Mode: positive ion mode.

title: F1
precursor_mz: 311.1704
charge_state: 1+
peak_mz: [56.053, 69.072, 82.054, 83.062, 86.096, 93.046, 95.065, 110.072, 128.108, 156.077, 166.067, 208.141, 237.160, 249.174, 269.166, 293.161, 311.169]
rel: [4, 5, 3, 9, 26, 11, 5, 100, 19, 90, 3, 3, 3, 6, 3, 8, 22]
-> C14H23N4O4+; most likely C14H22N4O4 as [M+H]+. No structure assigned. Class: Carboxylic acids and derivatives. RT 2.4 min.
Peak assignments: 86.096 C5H12N+; 93.046 C5H5N2+; 110.072 C5H8N3+; 128.108 C7H14NO+; 156.077 C6H10N3O2+; 293.161 C14H21N4O3+; 311.169 C14H23N4O4+ (precursor)

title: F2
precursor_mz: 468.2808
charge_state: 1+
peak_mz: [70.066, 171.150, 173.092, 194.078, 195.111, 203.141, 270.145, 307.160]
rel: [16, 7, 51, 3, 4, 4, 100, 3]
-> C22H38N5O6+; most likely C22H37N5O6 as [M+H]+. No structure assigned. Class: Polypeptides. RT 2.4 min.
Structure candidates for C22H37N5O6 [M+H]+, most likely first: CC(C)C(N)C(=O)NC(C(=O)N1CCCC1C(=O)N1CCCC1C(=O)NCC(=O)O)C(C)C (in silico) (0.20); none of these (0.80)
Peak assignments: 171.150 C9H19N2O+; 173.092 C7H13N2O3+; 270.145 C12H20N3O4+

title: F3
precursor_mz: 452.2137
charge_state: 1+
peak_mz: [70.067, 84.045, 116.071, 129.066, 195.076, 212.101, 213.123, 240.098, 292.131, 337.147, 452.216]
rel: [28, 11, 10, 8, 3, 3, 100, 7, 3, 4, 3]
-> C20H30N5O7+; most likely C20H29N5O7 as [M+H]+. No structure assigned. Class: Polypeptides. RT 2.4 min.
Structure candidates for C20H29N5O7 [M+H]+, most likely first: NC(=O)CCC(NC(=O)C1CCC(=O)N1)C(=O)N1CCCC1C(=O)N1CCCC1C(=O)O (in silico) (0.21); none of these (0.79)
Peak assignments: 84.045 C4H6NO+; 116.071 C5H10NO2+; 129.066 C5H9N2O2+; 213.123 C10H17N2O3+; 240.098 C10H14N3O4+; 452.216 C20H30N5O7+ (precursor)

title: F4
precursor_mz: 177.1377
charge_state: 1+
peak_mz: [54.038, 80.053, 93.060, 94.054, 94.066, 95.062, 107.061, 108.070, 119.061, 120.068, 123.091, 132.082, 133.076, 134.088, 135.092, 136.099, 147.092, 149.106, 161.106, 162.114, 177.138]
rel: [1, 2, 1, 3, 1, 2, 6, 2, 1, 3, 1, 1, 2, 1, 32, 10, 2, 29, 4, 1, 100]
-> C11H17N2+; most likely C11H16N2 as [M+H]+. No structure assigned. RT 2.4 min.
Structure candidates for C11H16N2 [M+H]+, most likely first: 1,2,3,4,6,7,8,9-octahydropyrido[1,2-a]benzimidazole, C1CCc2c(nc3n2CCCC3)C1 (0.11); none of these (0.89)
Peak assignments: 94.066 C6H8N+; 107.061 C6H7N2+; 119.061 C7H7N2+; 133.076 C8H9N2+; 135.092 C8H11N2+; 147.092 C9H11N2+; 149.106 C9H13N2+; 177.138 C11H17N2+ (precursor)

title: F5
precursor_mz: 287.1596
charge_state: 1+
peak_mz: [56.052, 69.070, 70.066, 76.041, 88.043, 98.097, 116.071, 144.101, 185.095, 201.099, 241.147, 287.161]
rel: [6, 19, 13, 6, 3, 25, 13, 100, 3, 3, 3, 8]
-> C13H23N2O5+; most likely C13H22N2O5 as [M+H]+. No structure assigned. Class: Carboxylic acids and derivatives. RT 2.4 min.
Structure candidates for C13H22N2O5 [M+H]+, most likely first: CCC(C)C(NCC(=O)O)C(=O)N1CCCC1C(=O)O (in silico) (0.12); none of these (0.88)
Peak assignments: 69.070 C5H9+; 70.066 C4H8N+; 76.041 C2H6NO2+; 98.097 C6H12N+; 116.071 C5H10NO2+; 144.101 C7H14NO2+; 287.161 C13H23N2O5+ (precursor)

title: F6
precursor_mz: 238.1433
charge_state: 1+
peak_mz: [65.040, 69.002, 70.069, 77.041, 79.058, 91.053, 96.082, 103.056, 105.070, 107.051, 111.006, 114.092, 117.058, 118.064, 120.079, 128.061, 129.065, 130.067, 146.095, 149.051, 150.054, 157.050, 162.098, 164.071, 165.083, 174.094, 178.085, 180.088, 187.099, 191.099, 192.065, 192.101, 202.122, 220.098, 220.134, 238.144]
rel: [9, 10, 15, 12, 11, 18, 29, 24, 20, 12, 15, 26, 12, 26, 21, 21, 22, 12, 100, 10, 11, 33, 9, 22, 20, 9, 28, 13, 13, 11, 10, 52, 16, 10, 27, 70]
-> C13H20NO3+; most likely C13H19NO3 as [M+H]+. No structure assigned. RT 2.5 min.
Peak assignments: 96.082 C6H10N+; 105.070 C8H9+; 114.092 C6H12NO+; 117.058 C8H7N+•; 164.071 C9H10NO2+; 178.085 C10H12NO2+; 187.099 C12H13NO+•; 192.101 C11H14NO2+; 202.122 C13H16NO+; 220.134 C13H18NO2+; 238.144 C13H20NO3+ (precursor)

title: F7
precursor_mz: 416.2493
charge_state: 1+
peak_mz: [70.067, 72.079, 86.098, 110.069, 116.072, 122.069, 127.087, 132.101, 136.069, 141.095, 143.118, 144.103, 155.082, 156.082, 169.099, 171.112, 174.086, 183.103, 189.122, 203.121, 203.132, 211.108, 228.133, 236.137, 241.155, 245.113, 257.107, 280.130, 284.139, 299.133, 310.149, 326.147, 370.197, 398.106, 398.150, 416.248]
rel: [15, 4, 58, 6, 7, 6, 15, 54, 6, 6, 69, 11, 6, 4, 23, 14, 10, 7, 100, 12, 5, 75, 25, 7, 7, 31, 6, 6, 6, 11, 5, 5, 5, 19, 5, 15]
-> C18H34N5O6+; most likely C18H33N5O6 as [M+H]+. No structure assigned. Class: Polypeptides. RT 2.5 min.
Peak assignments: 127.087 C6H11N2O+; 143.118 C7H15N2O+; 155.082 C7H11N2O2+; 183.103 C10H15O3+; 211.108 C10H15N2O3+; 236.137 C7H18N5O4+; 241.155 C12H21N2O3+; 245.113 C10H17N2O5+; 284.139 C16H18N3O2+; 370.197 C17H28N3O6+; 416.248 C18H34N5O6+ (precursor)

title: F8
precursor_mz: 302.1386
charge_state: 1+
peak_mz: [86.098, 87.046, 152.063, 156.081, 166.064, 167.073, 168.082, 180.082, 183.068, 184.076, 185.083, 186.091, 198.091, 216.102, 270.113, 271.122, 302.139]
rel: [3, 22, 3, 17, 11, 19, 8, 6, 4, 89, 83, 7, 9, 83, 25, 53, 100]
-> Best formula C17H19NO4 as [M+H]+; not identified further. RT 2.5 min.
Peak assignments: 156.081 C11H10N+; 166.064 C12H8N+; 167.073 C12H9N+•; 180.082 C13H10N+; 184.076 C12H10NO+; 185.083 C12H11NO+•; 186.091 C12H12NO+; 198.091 C13H12NO+; 216.102 C13H14NO2+; 270.113 C16H16NO3+; 271.122 C16H17NO3+•; 302.139 C17H20NO4+ (precursor)

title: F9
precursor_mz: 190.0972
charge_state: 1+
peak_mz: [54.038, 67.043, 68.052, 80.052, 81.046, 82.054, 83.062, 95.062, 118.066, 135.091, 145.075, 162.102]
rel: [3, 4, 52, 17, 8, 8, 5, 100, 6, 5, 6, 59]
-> C10H12N3O+; most likely C10H11N3O as [M+H]+. No structure assigned. RT 2.5 min.
Structure candidates for C10H11N3O [M+H]+, most likely first: O=Cc1ccn(CCc2cnc[nH]2)c1 (in silico) (0.06); O=Cc1cccn1CCc1cnc[nH]1 (in silico) (0.05); none of these (0.89)
Peak assignments: 95.062 C5H7N2+; 118.066 C8H8N+; 135.091 C8H11N2+; 162.102 C9H12N3+

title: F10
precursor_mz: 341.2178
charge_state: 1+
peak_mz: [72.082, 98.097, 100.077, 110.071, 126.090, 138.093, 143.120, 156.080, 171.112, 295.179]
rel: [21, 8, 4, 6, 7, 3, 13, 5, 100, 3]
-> The ion is C16H29N4O4+. RT 2.6 min.
Peak assignments: 98.097 C6H12N+; 110.071 C5H8N3+; 171.112 C8H15N2O2+

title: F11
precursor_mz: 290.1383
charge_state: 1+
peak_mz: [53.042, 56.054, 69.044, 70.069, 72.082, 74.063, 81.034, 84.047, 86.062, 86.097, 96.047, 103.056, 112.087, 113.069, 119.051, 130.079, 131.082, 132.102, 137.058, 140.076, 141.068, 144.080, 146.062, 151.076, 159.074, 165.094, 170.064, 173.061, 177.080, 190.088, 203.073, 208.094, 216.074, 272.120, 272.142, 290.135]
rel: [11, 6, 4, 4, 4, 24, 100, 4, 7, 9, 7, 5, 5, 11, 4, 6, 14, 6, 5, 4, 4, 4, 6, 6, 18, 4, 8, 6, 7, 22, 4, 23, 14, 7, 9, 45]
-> C16H20NO4+; most likely C16H19NO4 as [M+H]+. No structure assigned. RT 2.6 min.
Peak assignments: 81.034 C5H5O+; 86.097 C5H12N+; 132.102 C6H14NO2+; 144.080 C10H10N+; 151.076 C9H11O2+; 173.061 C11H9O2+; 190.088 C11H12NO2+

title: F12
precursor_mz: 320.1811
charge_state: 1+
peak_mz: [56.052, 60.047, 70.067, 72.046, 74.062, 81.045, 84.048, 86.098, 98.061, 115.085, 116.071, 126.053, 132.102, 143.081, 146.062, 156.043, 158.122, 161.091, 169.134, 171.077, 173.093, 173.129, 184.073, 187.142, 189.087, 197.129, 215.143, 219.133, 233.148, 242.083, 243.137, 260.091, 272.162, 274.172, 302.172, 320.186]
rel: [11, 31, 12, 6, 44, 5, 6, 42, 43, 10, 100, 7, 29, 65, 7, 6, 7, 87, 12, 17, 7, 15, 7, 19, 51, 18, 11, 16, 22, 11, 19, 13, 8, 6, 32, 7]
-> C13H26N3O6+; most likely C13H25N3O6 as [M+H]+. No structure assigned. RT 2.6 min.
Structure candidates for C13H25N3O6 [M+H]+, most likely first: Ser-Thr-Ile, CCC(C)C(NC(=O)C(NC(=O)C(N)CO)C(C)O)C(=O)O (0.10); Ser-Thr-Leu, CC(C)CC(NC(=O)C(NC(=O)C(N)CO)C(C)O)C(=O)O (0.10); none of these (0.80)
Peak assignments: 81.045 C4H5N2+; 98.061 C5H8NO+; 116.071 C5H10NO2+; 132.102 C6H14NO2+; 143.081 C6H11N2O2+; 161.091 C6H13N2O3+; 169.134 C9H17N2O+; 171.077 C7H11N2O3+; 173.093 C7H13N2O3+; 173.129 C8H17N2O2+; 189.087 C7H13N2O4+; 197.129 C10H17N2O2+; 233.148 C10H21N2O4+; 272.162 C12H22N3O4+; 302.172 C13H24N3O5+; 320.186 C13H26N3O6+ (precursor)

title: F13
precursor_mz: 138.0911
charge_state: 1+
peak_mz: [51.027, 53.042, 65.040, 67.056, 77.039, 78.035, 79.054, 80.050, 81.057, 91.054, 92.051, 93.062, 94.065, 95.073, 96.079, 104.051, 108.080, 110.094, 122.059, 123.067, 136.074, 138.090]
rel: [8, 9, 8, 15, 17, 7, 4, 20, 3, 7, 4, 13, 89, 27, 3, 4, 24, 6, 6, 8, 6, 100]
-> [M+H]+ of C8H11NO; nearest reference Nc1ccc(CCO)cc1, or a close isomer. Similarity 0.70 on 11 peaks. RT 2.6 min.
Peak assignments: 80.050 C5H6N+; 91.054 C7H7+; 94.065 C6H8N+; 108.080 C7H10N+

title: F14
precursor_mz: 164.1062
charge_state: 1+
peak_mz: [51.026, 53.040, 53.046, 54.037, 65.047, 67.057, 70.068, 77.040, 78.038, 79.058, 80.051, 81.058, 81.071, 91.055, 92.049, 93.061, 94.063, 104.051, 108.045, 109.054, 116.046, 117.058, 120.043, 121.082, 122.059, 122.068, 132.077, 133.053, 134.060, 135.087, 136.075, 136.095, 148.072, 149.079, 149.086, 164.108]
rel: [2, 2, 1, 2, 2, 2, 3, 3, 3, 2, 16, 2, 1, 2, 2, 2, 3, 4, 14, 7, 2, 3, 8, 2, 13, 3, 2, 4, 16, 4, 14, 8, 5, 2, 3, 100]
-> C10H14NO+; most likely C10H13NO as [M+H]+. No structure assigned. RT 2.7 min.
Peak assignments: 80.051 C5H6N+; 81.071 C6H9+; 91.055 C7H7+; 92.049 C6H6N+; 104.051 C7H6N+; 108.045 C6H6NO+; 117.058 C8H7N+•; 122.059 C7H8NO+; 134.060 C8H8NO+; 136.075 C8H10NO+; 164.108 C10H14NO+ (precursor)

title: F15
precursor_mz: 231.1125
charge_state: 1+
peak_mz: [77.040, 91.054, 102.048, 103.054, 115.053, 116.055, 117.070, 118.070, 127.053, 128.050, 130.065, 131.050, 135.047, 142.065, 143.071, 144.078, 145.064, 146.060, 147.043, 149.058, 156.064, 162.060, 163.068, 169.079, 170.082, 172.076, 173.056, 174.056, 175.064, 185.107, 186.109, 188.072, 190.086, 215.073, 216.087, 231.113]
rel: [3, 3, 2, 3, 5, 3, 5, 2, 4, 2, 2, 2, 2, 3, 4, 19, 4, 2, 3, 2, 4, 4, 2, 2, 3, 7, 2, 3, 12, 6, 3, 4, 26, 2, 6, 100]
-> The ion is C13H15N2O2+. RT 2.7 min.
Peak assignments: 91.054 C7H7+; 103.054 C8H7+; 117.070 C9H9+; 128.050 C9H6N+; 130.065 C9H8N+; 131.050 C9H7O+; 142.065 C10H8N+; 145.064 C10H9O+; 146.060 C9H8NO+; 147.043 C9H7O2+; 172.076 C11H10NO+; 174.056 C10H8NO2+; 175.064 C10H9NO2+•; 185.107 C12H13N2+; 190.086 C11H12NO2+; 231.113 C13H15N2O2+ (precursor)

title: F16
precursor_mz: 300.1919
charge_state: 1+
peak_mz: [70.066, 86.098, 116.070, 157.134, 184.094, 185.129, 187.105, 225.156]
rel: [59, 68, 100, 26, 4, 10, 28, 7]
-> C14H26N3O4+; most likely C14H25N3O4 as [M+H]+. No structure assigned. RT 2.7 min.
Structure candidates for C14H25N3O4 [M+H]+, most likely first: Ala-Ile-Pro, CCC(C)C(NC(=O)C(C)N)C(=O)N1CCCC1C(=O)O (0.11); Ala-Leu-Pro, CC(C)CC(NC(=O)C(C)N)C(=O)N1CCCC1C(=O)O (0.09); none of these (0.80)
Peak assignments: 86.098 C5H12N+; 116.070 C5H10NO2+; 157.134 C8H17N2O+; 185.129 C9H17N2O2+

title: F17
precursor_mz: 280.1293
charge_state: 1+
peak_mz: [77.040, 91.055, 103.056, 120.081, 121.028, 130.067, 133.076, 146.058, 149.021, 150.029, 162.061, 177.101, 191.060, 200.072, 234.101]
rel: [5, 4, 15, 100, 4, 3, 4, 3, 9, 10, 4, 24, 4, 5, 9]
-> C13H18N3O4+; most likely C13H17N3O4 as [M+H]+. No structure assigned. RT 2.7 min.
Structure candidates for C13H17N3O4 [M+H]+, most likely first: Gly-Phe-Gly, NCC(=O)NC(Cc1ccccc1)C(=O)NCC(=O)O (0.26); none of these (0.74)
Peak assignments: 91.055 C7H7+; 120.081 C8H10N+; 133.076 C8H9N2+; 150.029 C6H4N3O2+; 200.072 C12H10NO2+

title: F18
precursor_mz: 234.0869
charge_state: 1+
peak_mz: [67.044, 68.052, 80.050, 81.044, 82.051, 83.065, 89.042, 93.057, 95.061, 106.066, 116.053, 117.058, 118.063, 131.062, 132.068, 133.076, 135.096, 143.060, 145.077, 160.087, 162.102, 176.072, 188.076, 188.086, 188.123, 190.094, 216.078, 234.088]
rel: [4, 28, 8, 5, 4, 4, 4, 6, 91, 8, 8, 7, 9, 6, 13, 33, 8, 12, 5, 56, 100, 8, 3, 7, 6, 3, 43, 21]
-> C11H12N3O3+; most likely C11H11N3O3 as [M+H]+. No structure assigned. RT 2.8 min.
Peak assignments: 80.050 C5H6N+; 81.044 C4H5N2+; 95.061 C5H7N2+; 106.066 C7H8N+; 132.068 C8H8N2+•; 133.076 C8H9N2+; 143.060 C9H7N2+; 145.077 C9H9N2+; 160.087 C9H10N3+; 162.102 C9H12N3+; 176.072 C10H10NO2+; 216.078 C11H10N3O2+; 234.088 C11H12N3O3+ (precursor)

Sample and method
Source given for the study: vinegar
MS platform: Agilent 5977B,  TripleTOF5600
Material: commercial vinegar
Study: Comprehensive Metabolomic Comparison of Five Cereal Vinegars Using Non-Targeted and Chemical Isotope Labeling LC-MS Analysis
